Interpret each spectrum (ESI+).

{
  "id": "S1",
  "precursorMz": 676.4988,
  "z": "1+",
  "data": {"658.4883": 0.037, "500.4671": [0.360, "C30H62NO4+ (loss of C6H8O6)"], "482.4565": [1.000, "C30H60NO3+ (loss of C6H10O7)"], "464.4464": [0.077, "C30H58NO2+"], "284.2945": [0.223, "C18H38NO+"], "266.2841": [0.203, "C18H36N+"], "254.2844": 0.028, "216.1957": [0.106, "C12H26NO2+"], "215.8423": 0.048, "215.8289": 0.030, "109.1015": 0.029, "97.1016": 0.028, "95.0860": [0.047, "C7H11+"], "83.0860": 0.033, "81.0705": [0.042, "C6H9+"], "67.0548": 0.022, "60.0451": [0.078, "C2H6NO+"]}
}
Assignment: C36H70NO10+; most likely C36H69NO10 as [M+H]+. No structure assigned. Observed at 614 s.
Candidates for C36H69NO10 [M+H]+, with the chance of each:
CCCCCCCCCCCCCCCC(O)C(COC1OC(C(=O)O)C(O)C(O)C1O)NC(=O)C(O)CCCCCCCCCC (in silico) (19%)
other (81%)

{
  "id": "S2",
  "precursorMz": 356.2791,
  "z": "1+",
  "data": {"356.2790": [0.021, "C20H38NO4+ precursor"], "315.1936": 0.024, "227.1275": [1.000, "C12H19O4+ (loss of C8H19N)"], "209.1171": 0.037, "165.0910": [0.300, "C10H13O2+ (loss of C10H25NO2)"], "147.0801": 0.022, "139.0753": [0.046, "C8H11O2+"], "133.0860": 0.105, "121.0649": [0.335, "C8H9O+"], "93.0704": 0.033, "89.0602": 0.167, "57.0706": [0.250, "C4H9+"]}
}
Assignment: The ion is C20H38NO4+. Class: Benzene and substituted derivatives. Observed at 609 s.

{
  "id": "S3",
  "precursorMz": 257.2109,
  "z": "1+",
  "data": {"243.1954": [1.000, "C14H27O3+ (loss of CH2)"], "229.1586": 0.090, "225.1848": [0.103, "C14H25O2+ (loss of CH4O)"], "216.9934": 0.122, "207.1745": [0.094, "C14H23O+ (loss of CH6O2)"], "197.1898": [0.075, "C13H25O+ (loss of C2H4O2)"], "189.1636": [0.172, "C14H21+ (loss of CH8O3)"], "179.1793": [0.248, "C13H23+ (loss of C2H6O3)"], "133.1012": [0.089, "C10H13+ (loss of C5H16O3)"], "123.1170": [0.206, "C9H15+ (loss of C6H14O3)"], "109.1015": [0.335, "C8H13+ (loss of C7H16O3)"], "107.0859": [0.076, "C8H11+ (loss of C7H18O3)"], "97.1016": [0.211, "C7H13+ (loss of C8H16O3)"], "95.0860": [0.402, "C7H11+ (loss of C8H18O3)"], "83.0861": [0.279, "C6H11+ (loss of C9H18O3)"], "81.0705": [0.224, "C6H9+ (loss of C9H20O3)"], "69.0705": [0.077, "C5H9+ (loss of C10H20O3)"], "67.0549": [0.062, "C5H7+ (loss of C10H22O3)"]}
}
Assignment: C15H29O3+; most likely C15H28O3 as [M+H]+. No structure assigned. Observed at 611 s.
Candidates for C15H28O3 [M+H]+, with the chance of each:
methyl 12-oxotetradecanoate, CCC(=O)CCCCCCCCCCC(=O)OC (15%)
other (85%)

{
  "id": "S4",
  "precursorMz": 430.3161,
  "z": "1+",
  "data": {"381.2634": [0.302, "C22H37O5+ (loss of CH7NO)"], "363.2528": [0.225, "C22H35O4+ (loss of CH9NO2)"], "349.2371": [1.000, "C21H33O4+ (loss of C2H11NO2)"], "345.2426": [0.048, "C22H33O3+ (loss of CH11NO3)"], "335.2586": [0.062, "C21H35O3+ (loss of C2H9NO3)"], "331.2265": [0.391, "C21H31O3+ (loss of C2H13NO3)"], "321.2426": [0.066, "C20H33O3+ (loss of C3H11NO3)"], "313.2156": 0.071, "303.2315": [0.323, "C20H31O2+ (loss of C3H13NO4)"], "241.1437": [0.063, "C13H21O4+ (loss of C10H23NO2)"], "135.1170": [0.053, "C10H15+"], "123.1172": [0.050, "C9H15+"], "121.1016": [0.068, "C9H13+"], "111.0443": [0.047, "C6H7O2+"], "109.1015": [0.089, "C8H13+"], "95.0860": [0.114, "C7H11+"], "93.0705": [0.047, "C7H9+"], "81.0705": [0.084, "C6H9+"]}
}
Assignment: C23H44NO6+; most likely C23H40O6 as [M+NH4]+. No structure assigned. Observed at 613 s.

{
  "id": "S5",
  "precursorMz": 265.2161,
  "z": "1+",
  "data": {"265.2159": [0.301, "C17H29O2+ precursor"], "233.1899": [0.210, "C16H25O+ (loss of CH4O)"], "215.1793": [0.312, "C16H23+ (loss of CH6O2)"], "151.1117": [0.165, "C10H15O+ (loss of C7H14O)"], "149.1325": [0.177, "C11H17+ (loss of C6H12O2)"], "137.0961": [0.111, "C9H13O+ (loss of C8H16O)"], "135.1168": [0.269, "C10H15+ (loss of C7H14O2)"], "133.1012": [0.300, "C10H13+ (loss of C7H16O2)"], "123.1170": [0.335, "C9H15+ (loss of C8H14O2)"], "121.1013": [0.246, "C9H13+ (loss of C8H16O2)"], "119.0856": [0.113, "C9H11+ (loss of C8H18O2)"], "109.1015": [0.592, "C8H13+ (loss of C9H16O2)"], "107.0859": [0.134, "C8H11+ (loss of C9H18O2)"], "95.0860": [1.000, "C7H11+ (loss of C10H18O2)"], "93.0703": [0.175, "C7H9+ (loss of C10H20O2)"], "83.0861": [0.151, "C6H11+ (loss of C11H18O2)"], "81.0704": [0.833, "C6H9+ (loss of C11H20O2)"], "67.0549": [0.872, "C5H7+ (loss of C12H22O2)"]}
}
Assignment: The ion is C17H29O2+. Class: Fatty Acyls. Observed at 614 s.

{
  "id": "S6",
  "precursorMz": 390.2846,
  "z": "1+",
  "data": {"373.2597": [0.143, "C20H37O6+ (loss of NH3)"], "349.2345": 0.185, "295.2278": [0.143, "C18H31O3+ (loss of C2H9NO3)"], "263.2002": [0.293, "C17H27O2+ (loss of C3H13NO4)"], "199.0964": [0.472, "C10H15O4+ (loss of C10H25NO2)"], "185.1176": [0.133, "C10H17O3+"], "171.1380": [0.753, "C10H19O2+"], "159.8029": 0.110, "121.1013": [0.151, "C9H13+"], "109.1016": [0.161, "C8H13+"], "108.8573": 0.100, "107.0859": [0.135, "C8H11+"], "101.0602": [0.107, "C5H9O2+"], "100.1124": [1.000, "C6H14N+"], "95.0860": [0.242, "C7H11+"], "81.0704": [0.103, "C6H9+"], "63.9892": 0.095}
}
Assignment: Ion formula probably C20H40NO6+. Observed at 605 s.

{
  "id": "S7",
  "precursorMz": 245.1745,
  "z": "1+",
  "data": {"245.1746": [1.000, "C13H25O4+ precursor"], "231.1588": [0.081, "C12H23O4+ (loss of CH2)"], "199.1692": [0.097, "C12H23O2+ (loss of CH2O2)"], "195.1379": [0.079, "C12H19O2+ (loss of CH6O2)"], "177.1273": [0.156, "C12H17O+ (loss of CH8O3)"], "167.1430": [0.548, "C11H19O+ (loss of C2H6O3)"], "159.1168": [0.179, "C12H15+ (loss of CH10O4)"], "149.1324": [0.825, "C11H17+ (loss of C2H8O4)"], "135.1168": [0.085, "C10H15+ (loss of C3H10O4)"], "111.0807": [0.090, "C7H11O+ (loss of C6H14O3)"], "107.0858": [0.120, "C8H11+ (loss of C5H14O4)"], "97.0652": [0.110, "C6H9O+ (loss of C7H16O3)"], "95.0860": [0.100, "C7H11+ (loss of C6H14O4)"], "93.0703": [0.149, "C7H9+ (loss of C6H16O4)"], "83.0861": [0.207, "C6H11+ (loss of C7H14O4)"], "81.0704": [0.148, "C6H9+ (loss of C7H16O4)"], "69.0705": [0.113, "C5H9+ (loss of C8H16O4)"], "67.0549": [0.081, "C5H7+ (loss of C8H18O4)"]}
}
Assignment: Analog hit: Dodecanedioic acid | O=C(O)CCCCCCCCCCC(=O)O | [M+H]+ | delta +14.0157 | +CH2. So [M+H]+ of C13H24O4. Suggests one more CH2 (methylated form or homolog). The scaffold is a hypothesis. Observed at 606 s.

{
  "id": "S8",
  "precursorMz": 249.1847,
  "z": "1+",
  "data": {"249.1848": [1.000, "C16H25O2+ precursor"], "231.1742": [0.115, "C16H23O+ (loss of H2O)"], "221.1898": [0.193, "C15H25O+ (loss of CO)"], "216.0916": 0.075, "213.1637": [0.083, "C16H21+ (loss of 2 H2O)"], "203.1794": [0.161, "C15H23+ (loss of CH2O2)"], "193.1223": [0.073, "C12H17O2+ (loss of C4H8)"], "165.1273": [0.062, "C11H17O+ (loss of C5H8O)"], "151.1116": [0.073, "C10H15O+ (loss of C6H10O)"], "147.1168": [0.080, "C11H15+ (loss of C5H10O2)"], "137.0961": [0.060, "C9H13O+ (loss of C7H12O)"], "135.1168": [0.050, "C10H15+ (loss of C6H10O2)"], "133.1012": [0.080, "C10H13+ (loss of C6H12O2)"], "121.1013": [0.075, "C9H13+ (loss of C7H12O2)"], "109.1015": [0.079, "C8H13+ (loss of C8H12O2)"], "107.0859": [0.063, "C8H11+ (loss of C8H14O2)"], "95.0860": [0.078, "C7H11+ (loss of C9H14O2)"], "81.0705": [0.068, "C6H9+ (loss of C10H16O2)"]}
}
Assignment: The ion is C16H25O2+. Observed at 598 s.

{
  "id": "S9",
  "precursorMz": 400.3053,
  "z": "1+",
  "data": {"383.2788": [0.317, "C22H39O5+ (loss of NH3)"], "365.2686": [0.084, "C22H37O4+ (loss of H2O + NH3)"], "333.2427": [0.218, "C21H33O3+ (loss of CH9NO2)"], "315.2318": [0.065, "C21H31O2+ (loss of CH11NO3)"], "300.1649": 0.094, "271.1538": [1.000, "C14H23O5+ (loss of C8H19N)"], "209.1173": [0.089, "C12H17O3+ (loss of C10H25NO2)"], "200.0764": 0.102, "199.0731": 0.176, "165.0911": [0.278, "C10H13O2+"], "133.0859": 0.140, "121.0649": [0.364, "C8H9O+"], "109.1016": [0.066, "C8H13+"], "101.0966": [0.065, "C6H13O+"], "89.0603": 0.250, "83.0861": [0.079, "C6H11+"], "81.0705": [0.060, "C6H9+"], "57.0706": [0.281, "C4H9+"]}
}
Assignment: The ion is C22H42NO5+. Class: Benzene and substituted derivatives. Observed at 609 s.

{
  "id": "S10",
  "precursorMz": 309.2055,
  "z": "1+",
  "data": {"291.2679": 0.381, "277.1796": [1.000, "C17H25O3+ (loss of CH4O)"], "273.2574": 0.401, "249.2576": 0.301, "221.1171": [0.272, "C13H17O3+ (loss of C5H12O)"], "209.1171": [0.406, "C12H17O3+ (loss of C6H12O)"], "147.1168": [0.375, "C11H15+ (loss of C7H14O4)"], "123.1169": [0.449, "C9H15+ (loss of C9H14O4)"], "121.1013": [0.300, "C9H13+ (loss of C9H16O4)"], "111.1171": [0.502, "C8H15+ (loss of C10H14O4)"], "109.1015": [0.621, "C8H13+"], "97.1016": [0.875, "C7H13+"], "95.0860": [0.540, "C7H11+"], "83.0861": [0.849, "C6H11+"], "81.0704": [0.434, "C6H9+"], "71.0862": [0.377, "C5H11+"], "69.0705": [0.804, "C5H9+"], "57.0706": [0.565, "C4H9+"]}
}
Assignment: The ion is C18H29O4+. Observed at 613 s.

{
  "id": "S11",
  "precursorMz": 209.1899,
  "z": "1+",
  "data": {"209.1898": [1.000, "C14H25O+ precursor"], "191.1793": [0.143, "C14H23+ (loss of H2O)"], "167.1430": [0.128, "C11H19O+ (loss of C3H6)"], "153.1275": [0.106, "C10H17O+ (loss of C4H8)"], "149.1325": [0.092, "C11H17+ (loss of C3H8O)"], "135.1168": [0.135, "C10H15+ (loss of C4H10O)"], "127.1229": 0.071, "125.0961": [0.086, "C8H13O+ (loss of C6H12)"], "121.1013": [0.110, "C9H13+ (loss of C5H12O)"], "117.9598": 0.107, "111.0807": [0.089, "C7H11O+ (loss of C7H14)"], "109.1015": [0.107, "C8H13+ (loss of C6H12O)"], "107.0859": [0.090, "C8H11+ (loss of C6H14O)"], "95.0860": [0.115, "C7H11+ (loss of C7H14O)"], "93.0702": [0.068, "C7H9+ (loss of C7H16O)"], "83.0861": [0.064, "C6H11+ (loss of C8H14O)"], "83.0497": [0.075, "C5H7O+ (loss of C9H18)"], "81.0705": [0.081, "C6H9+ (loss of C8H16O)"]}
}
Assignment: The ion is C14H25O+. Observed at 610 s.

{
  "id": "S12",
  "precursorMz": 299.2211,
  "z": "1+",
  "data": {"285.2057": [1.000, "C16H29O4+ (loss of CH2)"], "267.1954": [0.106, "C16H27O3+ (loss of CH4O)"], "249.1848": [0.540, "C16H25O2+ (loss of CH6O2)"], "221.1898": [0.166, "C15H25O+ (loss of C2H6O3)"], "213.1637": [0.102, "C16H21+ (loss of CH10O4)"], "203.1794": [0.204, "C15H23+ (loss of C2H8O4)"], "147.1168": [0.152, "C11H15+ (loss of C6H16O4)"], "135.1169": [0.102, "C10H15+ (loss of C7H16O4)"], "133.1012": [0.117, "C10H13+ (loss of C7H18O4)"], "121.1013": [0.183, "C9H13+ (loss of C8H18O4)"], "109.1014": [0.083, "C8H13+ (loss of C9H18O4)"], "107.0858": [0.084, "C8H11+ (loss of C9H20O4)"], "97.1016": [0.089, "C7H13+"], "95.0860": [0.120, "C7H11+"], "93.0704": [0.111, "C7H9+"], "83.0861": [0.100, "C6H11+"], "81.0704": [0.105, "C6H9+"], "69.0706": [0.104, "C5H9+"]}
}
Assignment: The ion is C17H31O4+. Observed at 611 s.

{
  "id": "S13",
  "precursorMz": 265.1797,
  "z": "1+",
  "data": {"265.1797": [0.887, "C16H25O3+ precursor"], "237.1848": [0.282, "C15H25O2+ (loss of CO)"], "219.1742": [0.119, "C15H23O+ (loss of CH2O2)"], "209.1900": [0.672, "C14H25O+ (loss of C2O2)"], "191.1794": [0.167, "C14H23+ (loss of C2H2O3)"], "135.1169": [0.232, "C10H15+ (loss of C6H10O3)"], "121.1013": [0.319, "C9H13+ (loss of C7H12O3)"], "111.0443": [1.000, "C6H7O2+ (loss of C10H18O)"], "109.1015": [0.301, "C8H13+ (loss of C8H12O3)"], "107.0859": [0.260, "C8H11+ (loss of C8H14O3)"], "97.0652": [0.149, "C6H9O+ (loss of C10H16O2)"], "95.0860": [0.570, "C7H11+ (loss of C9H14O3)"], "93.0704": [0.265, "C7H9+ (loss of C9H16O3)"], "83.0861": [0.146, "C6H11+ (loss of C10H14O3)"], "83.0497": [0.328, "C5H7O+ (loss of C11H18O2)"], "81.0705": [0.383, "C6H9+ (loss of C10H16O3)"], "69.0705": [0.130, "C5H9+ (loss of C11H16O3)"], "67.0549": [0.262, "C5H7+ (loss of C11H18O3)"]}
}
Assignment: The ion is C16H25O3+. Observed at 613 s.

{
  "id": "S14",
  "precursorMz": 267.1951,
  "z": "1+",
  "data": {"267.1952": [0.440, "C16H27O3+ precursor"], "249.1846": [1.000, "C16H25O2+ (loss of H2O)"], "235.1691": [0.110, "C15H23O2+ (loss of CH4O)"], "231.1742": [0.067, "C16H23O+ (loss of 2 H2O)"], "221.1898": [0.146, "C15H25O+ (loss of CH2O2)"], "207.1740": [0.084, "C14H23O+ (loss of C2H4O2)"], "203.1792": [0.103, "C15H23+ (loss of CH2O2 + H2O)"], "193.1586": [0.357, "C13H21O+ (loss of C3H6O2)"], "147.1167": [0.093, "C11H15+ (loss of C5H12O3)"], "137.0961": [0.069, "C9H13O+ (loss of C7H14O2)"], "133.1012": [0.100, "C10H13+ (loss of C6H14O3)"], "121.1012": [0.055, "C9H13+ (loss of C7H14O3)"], "119.0857": [0.054, "C9H11+ (loss of C7H16O3)"], "109.1014": [0.080, "C8H13+ (loss of C8H14O3)"], "107.0858": [0.062, "C8H11+ (loss of C8H16O3)"], "95.0860": [0.101, "C7H11+ (loss of C9H16O3)"], "81.0704": [0.084, "C6H9+ (loss of C10H18O3)"], "69.0705": [0.064, "C5H9+ (loss of C11H18O3)"]}
}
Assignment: The ion is C16H27O3+. May be an in-source fragment. Observed at 599 s.

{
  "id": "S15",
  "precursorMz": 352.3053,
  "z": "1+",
  "data": {"338.1744": 0.085, "335.2788": [0.901, "C18H39O5+ (loss of NH3)"], "311.1602": 0.066, "275.2005": 0.065, "229.2163": 0.070, "220.9930": 0.081, "220.9827": 0.082, "220.9556": 0.159, "195.1227": [0.499, "C8H19O5+ (loss of C10H23N)"], "177.1121": 0.129, "151.0963": [0.065, "C6H15O4+"], "133.0859": 0.388, "130.0862": 0.078, "107.0705": [0.083, "C4H11O3+"], "89.0602": 1.000, "85.1017": [0.257, "C6H13+"], "71.0861": [0.230, "C5H11+"], "57.0707": [0.143, "C4H9+"]}
}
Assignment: C18H42NO5+; most likely C18H38O5 as [M+NH4]+. No structure assigned. Class: Organooxygen compounds. Observed at 606 s.
Candidates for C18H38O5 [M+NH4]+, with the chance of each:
2-[2-[2-(2-decoxyethoxy)ethoxy]ethoxy]ethanol, CCCCCCCCCCOCCOCCOCCOCCO (37%)
2-[2-[2-[2-(8-methylnonoxy)ethoxy]ethoxy]ethoxy]ethanol, CC(C)CCCCCCCOCCOCCOCCOCCO (5%)
other (58%)

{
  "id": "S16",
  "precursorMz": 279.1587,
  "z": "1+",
  "data": {"279.1572": [0.063, "C16H23O4+ precursor"], "261.1853": 0.047, "247.1692": 0.132, "247.1328": 0.034, "219.1743": 0.039, "201.1637": 0.033, "190.0497": 0.035, "167.0340": [0.111, "C8H7O4+ (loss of C8H16)"], "149.0233": [1.000, "C8H5O3+ (loss of C8H18O)"], "135.1170": 0.034, "123.1169": [0.042, "C9H15+ (loss of C7H8O4)"], "121.1014": 0.038, "109.1013": [0.058, "C8H13+ (loss of C8H10O4)"], "107.0859": 0.035, "95.0860": [0.080, "C7H11+ (loss of C9H12O4)"], "81.0704": [0.055, "C6H9+ (loss of C10H14O4)"], "71.0862": [0.079, "C5H11+"], "57.0706": [0.064, "C4H9+"]}
}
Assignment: C16H23O4+; most likely C16H22O4 as [M+H]+. No structure assigned. Observed at 604 s.
Candidates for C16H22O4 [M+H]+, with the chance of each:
MEHP, CCCCC(CC)COC(=O)c1ccccc1C(=O)O (30%)
Octyl hydrogen phthalate, CCCCCCCCOC(=O)c1ccccc1C(=O)O (11%)
Dibutyl phthalate, CCCCOC(=O)c1ccccc1C(=O)OCCCC (6%)
2-octan-2-yloxycarbonylbenzoic acid, CCCCCCC(C)OC(=O)c1ccccc1C(=O)O (5%)
other (48%)

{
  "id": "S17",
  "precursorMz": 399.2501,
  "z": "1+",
  "data": {"399.2509": [0.272, "C18H40O7P+ precursor"], "349.2365": 0.063, "335.2210": 0.100, "317.2101": 0.072, "299.1615": [0.581, "C12H28O6P+ (loss of C6H12O)"], "296.2949": 0.060, "216.1157": 0.133, "216.1024": 0.140, "199.0729": [1.000, "C6H16O5P+"], "143.0103": [0.136, "C2H8O5P+"], "142.1227": 0.091, "101.0965": [0.325, "C6H13O+"], "98.9846": [0.110, "H4O4P+"], "95.0860": [0.063, "C7H11+"], "83.0861": [0.270, "C6H11+"], "81.0705": [0.059, "C6H9+"], "57.0706": [0.436, "C4H9+"], "55.0550": [0.165, "C4H7+"]}
}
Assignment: Best structure, with high confidence: Tri(butoxyethyl)phosphate, CCCCOCCOP(=O)(OCCOCCCC)OCCOCCCC (C18H39O7P, [M+H]+). Class: Organic phosphoric acids and derivatives. Observed at 608 s.
Candidates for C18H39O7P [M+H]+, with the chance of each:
Tri(butoxyethyl)phosphate, CCCCOCCOP(=O)(OCCOCCCC)OCCOCCCC (93%)
other (7%)

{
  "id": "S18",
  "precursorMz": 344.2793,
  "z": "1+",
  "data": {"327.2523": 0.252, "303.1573": 0.171, "295.2265": [1.000, "C18H31O3+ (loss of CH7NO)"], "285.2054": 0.166, "284.2006": 0.723, "277.2165": [0.316, "C18H29O2+ (loss of CH9NO2)"], "249.2212": [0.753, "C17H29O+ (loss of C2H9NO3)"], "249.1850": [0.169, "C16H25O2+ (loss of C3H13NO2)"], "231.2107": [0.476, "C17H27+ (loss of C2H11NO4)"], "149.1326": [0.298, "C11H17+ (loss of C8H21NO4)"], "139.1117": [0.167, "C9H15O+"], "135.1167": [0.450, "C10H15+"], "123.1169": [0.414, "C9H15+"], "121.1014": [0.244, "C9H13+"], "109.1014": [0.396, "C8H13+"], "97.1016": [0.138, "C7H13+"], "95.0860": [0.482, "C7H11+"], "81.0705": [0.368, "C6H9+"]}
}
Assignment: C19H38NO4+; most likely C19H34O4 as [M+NH4]+. No structure assigned. Observed at 599 s.

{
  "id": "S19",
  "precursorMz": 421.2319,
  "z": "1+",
  "data": {"421.2316": [1.000, "C18H39NaO7P+ precursor"], "321.1436": [0.226, "C12H27NaO6P+ (loss of C6H12O)"], "300.8325": 0.005, "235.2582": 0.005, "221.0549": [0.073, "C6H15NaO5P+"], "215.1035": 0.124, "203.0441": [0.039, "C6H13NaO4P+"], "165.8945": 0.005, "152.8259": 0.005, "146.9817": [0.189, "C2H5NaO4P+"], "141.0885": [0.009, "C6H14NaO2+"], "107.0859": 0.006}
}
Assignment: C18H39NaO7P+; most likely C18H39O7P as [M+Na]+. No structure assigned. Class: Organic phosphoric acids and derivatives. Observed at 605 s.
Candidates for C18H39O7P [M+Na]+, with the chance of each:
Tri(butoxyethyl)phosphate, CCCCOCCOP(=O)(OCCOCCCC)OCCOCCCC (17%)
other (83%)

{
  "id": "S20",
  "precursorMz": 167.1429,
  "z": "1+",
  "data": {"167.1430": [1.000, "C11H19O+ precursor"], "149.1324": [0.623, "C11H17+ (loss of H2O)"], "149.0961": 0.057, "149.0232": 0.101, "123.1172": [0.064, "C9H15+ (loss of C2H4O)"], "121.1014": [0.161, "C9H13+ (loss of C2H6O)"], "111.0806": [0.129, "C7H11O+ (loss of C4H8)"], "109.1015": [0.116, "C8H13+ (loss of C3H6O)"], "107.0859": [0.209, "C8H11+ (loss of C3H8O)"], "97.0652": [0.104, "C6H9O+ (loss of C5H10)"], "95.0859": [0.117, "C7H11+ (loss of C4H8O)"], "93.0703": [0.161, "C7H9+ (loss of C4H10O)"], "83.0861": [0.243, "C6H11+ (loss of C5H8O)"], "83.0497": [0.081, "C5H7O+ (loss of C6H12)"], "81.0704": [0.131, "C6H9+ (loss of C5H10O)"], "71.0498": [0.066, "C4H7O+ (loss of C7H12)"], "69.0706": [0.181, "C5H9+ (loss of C6H10O)"], "67.0550": [0.067, "C5H7+ (loss of C6H12O)"]}
}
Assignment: The ion is C11H19O+. Observed at 607 s.

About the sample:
Organism listed for the study: Synechococcus and Environmental
MS platform: Q-Exactive HF
Preparation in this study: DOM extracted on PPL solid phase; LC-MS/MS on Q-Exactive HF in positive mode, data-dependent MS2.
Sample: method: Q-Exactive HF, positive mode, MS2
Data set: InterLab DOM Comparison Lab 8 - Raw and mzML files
Tags: InterLab DOM Samples
